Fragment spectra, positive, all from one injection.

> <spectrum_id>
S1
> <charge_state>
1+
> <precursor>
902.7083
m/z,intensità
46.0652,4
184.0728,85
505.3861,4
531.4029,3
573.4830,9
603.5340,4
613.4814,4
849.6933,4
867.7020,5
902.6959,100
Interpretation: Not annotated.

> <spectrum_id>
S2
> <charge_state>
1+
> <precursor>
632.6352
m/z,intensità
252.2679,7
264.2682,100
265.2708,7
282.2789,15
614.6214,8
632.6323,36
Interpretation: Head-group and chain ions give ceramide: Cer 18:1;O2/24:0, C42H83NO3, [M+H-H2O]+. Double-bond positions are not determined.

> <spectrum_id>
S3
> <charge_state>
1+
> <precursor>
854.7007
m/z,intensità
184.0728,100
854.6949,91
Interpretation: Lipid: PC O-42:3 (C50H96NO7P, [M+H]+). Only the total of carbons and double bonds is known.

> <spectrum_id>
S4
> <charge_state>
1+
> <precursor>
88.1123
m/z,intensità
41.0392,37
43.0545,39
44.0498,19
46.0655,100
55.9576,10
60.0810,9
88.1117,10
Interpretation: Best ion formula, uncertain: C5H14N+. Likely class: Organonitrogen compounds.

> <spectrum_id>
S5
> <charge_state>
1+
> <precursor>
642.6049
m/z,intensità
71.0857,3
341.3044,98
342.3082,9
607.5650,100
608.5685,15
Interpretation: Level 3: DG 18:0_18:0 | C39H76O5 | [M+NH4]+.

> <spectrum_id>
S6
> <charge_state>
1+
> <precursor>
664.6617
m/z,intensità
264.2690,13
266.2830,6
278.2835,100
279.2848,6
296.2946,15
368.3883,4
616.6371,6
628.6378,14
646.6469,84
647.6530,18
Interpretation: Fragments: 646.6469 C43H84NO2+, 628.6378 C43H82NO+, 296.2946 C19H38NO+, 278.2835 C19H36N+. Likely formula C43H85NO3 ([M+H]+, ion C43H86NO3+). Likely class: Sphingolipids.

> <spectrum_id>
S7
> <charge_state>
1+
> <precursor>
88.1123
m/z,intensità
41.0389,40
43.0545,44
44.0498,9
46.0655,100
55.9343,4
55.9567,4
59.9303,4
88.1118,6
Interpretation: Best ion formula, uncertain: C5H14N+. Likely class: Organonitrogen compounds.

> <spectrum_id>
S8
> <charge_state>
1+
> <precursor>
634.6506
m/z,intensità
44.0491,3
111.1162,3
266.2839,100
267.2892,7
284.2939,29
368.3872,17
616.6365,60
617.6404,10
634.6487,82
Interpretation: Composition C42H84NO2+; not identified further.

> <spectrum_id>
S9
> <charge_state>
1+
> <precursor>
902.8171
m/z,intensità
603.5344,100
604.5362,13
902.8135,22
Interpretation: triacylglycerol; TG 54:3; C57H104O6; [M+NH4]+.

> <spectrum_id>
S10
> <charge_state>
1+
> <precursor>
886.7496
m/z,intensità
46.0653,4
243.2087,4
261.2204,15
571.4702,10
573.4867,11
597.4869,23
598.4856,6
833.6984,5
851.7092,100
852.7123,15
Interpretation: Main product ions: 851.7092 C55H95O6+, 597.4869 C39H65O4+. Likely formula C55H96O7 ([M+NH4]+, ion C55H100NO7+).

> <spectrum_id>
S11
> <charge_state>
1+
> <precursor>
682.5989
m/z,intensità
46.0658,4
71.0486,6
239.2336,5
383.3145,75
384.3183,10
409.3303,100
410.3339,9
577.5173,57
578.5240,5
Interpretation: Likely formula C41H76O6 ([M+NH4]+, ion C41H80NO6+). Likely class: Glycerolipids.

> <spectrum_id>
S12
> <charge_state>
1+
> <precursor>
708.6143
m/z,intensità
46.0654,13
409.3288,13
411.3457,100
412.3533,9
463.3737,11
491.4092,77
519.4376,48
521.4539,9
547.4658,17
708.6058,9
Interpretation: Composition C43H82NO6+; not identified further.

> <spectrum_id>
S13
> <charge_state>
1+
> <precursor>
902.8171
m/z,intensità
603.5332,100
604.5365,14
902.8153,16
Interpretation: [M+NH4]+ of TG 54:3, C57H104O6 (rule-based lipid annotation). Only the total of carbons and double bonds is known.

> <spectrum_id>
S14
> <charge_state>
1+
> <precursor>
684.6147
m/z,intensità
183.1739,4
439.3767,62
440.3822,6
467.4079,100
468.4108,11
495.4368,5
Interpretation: Main product ions: 467.4079 C29H55O4+, 439.3767 C27H51O4+. [M+NH4]+ of TG 38:0, C41H78O6 (rule-based lipid annotation). Only the total of carbons and double bonds is known.

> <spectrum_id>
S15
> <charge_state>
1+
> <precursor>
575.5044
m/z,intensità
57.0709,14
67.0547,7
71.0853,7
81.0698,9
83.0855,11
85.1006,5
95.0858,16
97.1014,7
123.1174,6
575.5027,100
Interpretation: Composition C37H67O4+; not identified further. Likely class: Glycerolipids.

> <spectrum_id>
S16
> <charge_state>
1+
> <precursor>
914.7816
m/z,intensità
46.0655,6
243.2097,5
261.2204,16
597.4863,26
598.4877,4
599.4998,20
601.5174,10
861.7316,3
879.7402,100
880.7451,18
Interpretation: Fragments: 879.7402 C57H99O6+, 601.5174 C39H69O4+, 597.4863 C39H65O4+, 261.2204 C18H29O+. Composition C57H104NO7+; not identified further. Likely class: Glycerolipids.

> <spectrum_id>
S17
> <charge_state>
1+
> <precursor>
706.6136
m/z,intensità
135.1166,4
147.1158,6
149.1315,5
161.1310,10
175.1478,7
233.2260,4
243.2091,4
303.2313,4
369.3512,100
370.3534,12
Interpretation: [M+NH4]+ of CE 20:4;O, C47H76O3.

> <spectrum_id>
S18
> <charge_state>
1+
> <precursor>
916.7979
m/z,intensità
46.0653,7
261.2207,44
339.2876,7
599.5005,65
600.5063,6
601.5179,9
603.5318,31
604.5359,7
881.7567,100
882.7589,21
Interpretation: Fragments: 881.7567 C57H101O6+, 603.5318 C39H71O4+, 599.5005 C39H67O4+, 261.2207 C18H29O+. Composition C57H106NO7+; not identified further.

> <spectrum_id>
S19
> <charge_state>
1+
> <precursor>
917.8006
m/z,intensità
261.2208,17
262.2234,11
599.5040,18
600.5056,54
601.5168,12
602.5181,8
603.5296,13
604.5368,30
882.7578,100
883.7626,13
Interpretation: Unknown.

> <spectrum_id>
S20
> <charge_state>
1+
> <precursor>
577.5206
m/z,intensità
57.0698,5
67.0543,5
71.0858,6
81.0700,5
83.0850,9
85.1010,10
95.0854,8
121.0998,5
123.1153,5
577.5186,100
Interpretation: Assigned ions: 95.0854 C7H11+, 85.1010 C6H13+, 83.0850 C6H11+, 71.0858 C5H11+. Best ion formula, uncertain: C37H69O4+. Likely class: Glycerolipids.

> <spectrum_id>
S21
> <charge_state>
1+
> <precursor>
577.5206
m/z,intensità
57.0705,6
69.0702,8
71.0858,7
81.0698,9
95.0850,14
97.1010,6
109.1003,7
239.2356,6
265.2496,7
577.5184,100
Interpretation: Composition C37H69O4+; not identified further. Likely class: Glycerolipids.

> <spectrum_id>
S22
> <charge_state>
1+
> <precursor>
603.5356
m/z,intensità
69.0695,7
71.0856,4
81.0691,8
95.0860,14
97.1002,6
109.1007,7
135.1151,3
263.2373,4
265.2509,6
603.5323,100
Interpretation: Likely formula C39H72O5 ([M+H-H2O]+, ion C39H71O4+).

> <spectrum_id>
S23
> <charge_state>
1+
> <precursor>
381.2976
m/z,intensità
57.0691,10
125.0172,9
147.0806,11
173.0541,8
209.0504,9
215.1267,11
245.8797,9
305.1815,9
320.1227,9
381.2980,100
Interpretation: Unassigned.

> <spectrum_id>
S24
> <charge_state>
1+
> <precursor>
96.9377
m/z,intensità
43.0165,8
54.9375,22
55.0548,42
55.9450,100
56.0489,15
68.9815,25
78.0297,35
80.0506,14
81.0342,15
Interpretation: Unassigned.

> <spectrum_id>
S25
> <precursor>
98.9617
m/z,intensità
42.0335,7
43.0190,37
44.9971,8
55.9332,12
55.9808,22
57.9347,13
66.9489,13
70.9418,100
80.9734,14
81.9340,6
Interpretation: Not annotated.

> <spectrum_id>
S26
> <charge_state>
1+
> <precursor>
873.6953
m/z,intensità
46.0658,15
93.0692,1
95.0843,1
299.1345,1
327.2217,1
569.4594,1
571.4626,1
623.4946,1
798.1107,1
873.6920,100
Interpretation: Unknown.

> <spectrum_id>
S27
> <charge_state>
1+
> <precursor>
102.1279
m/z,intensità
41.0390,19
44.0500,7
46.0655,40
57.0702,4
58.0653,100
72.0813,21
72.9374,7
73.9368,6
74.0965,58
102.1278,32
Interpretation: Composition C6H16N+; not identified further. Likely class: Organonitrogen compounds.

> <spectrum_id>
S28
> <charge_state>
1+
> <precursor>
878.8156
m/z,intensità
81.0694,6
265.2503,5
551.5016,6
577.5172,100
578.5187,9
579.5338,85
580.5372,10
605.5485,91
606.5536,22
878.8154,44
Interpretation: triacylglycerol; TG 52:1; C55H104O6; [M+NH4]+. Only the total of carbons and double bonds is known.

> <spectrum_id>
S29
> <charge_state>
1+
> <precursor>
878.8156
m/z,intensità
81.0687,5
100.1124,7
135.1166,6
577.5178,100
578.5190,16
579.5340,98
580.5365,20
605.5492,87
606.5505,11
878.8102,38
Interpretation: Peaks explained: 605.5492 C39H73O4+, 579.5340 C37H71O4+, 577.5178 C37H69O4+. triacylglycerol; TG 52:1; C55H104O6; [M+NH4]+. Only the total of carbons and double bonds is known.

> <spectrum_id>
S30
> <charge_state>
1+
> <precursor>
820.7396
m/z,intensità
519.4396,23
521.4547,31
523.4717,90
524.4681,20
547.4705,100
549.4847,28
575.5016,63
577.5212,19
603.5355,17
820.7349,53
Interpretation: Composition C51H98NO6+; not identified further. Likely class: Glycerolipids.

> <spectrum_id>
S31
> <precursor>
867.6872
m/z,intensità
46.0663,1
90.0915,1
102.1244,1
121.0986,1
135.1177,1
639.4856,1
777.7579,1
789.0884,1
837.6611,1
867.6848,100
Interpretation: No confident match or formula.

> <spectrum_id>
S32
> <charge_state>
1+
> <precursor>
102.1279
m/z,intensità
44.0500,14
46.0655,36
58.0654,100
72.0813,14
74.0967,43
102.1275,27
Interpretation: Fragment formulas: 74.0967 C4H12N+, 58.0654 C3H8N+. Composition C6H16N+; not identified further.

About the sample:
Organism or sample type: Homo sapiens
Instrument: 6545 Q-TOF LC/MS
Sample: dose: 15 uL injection
Study: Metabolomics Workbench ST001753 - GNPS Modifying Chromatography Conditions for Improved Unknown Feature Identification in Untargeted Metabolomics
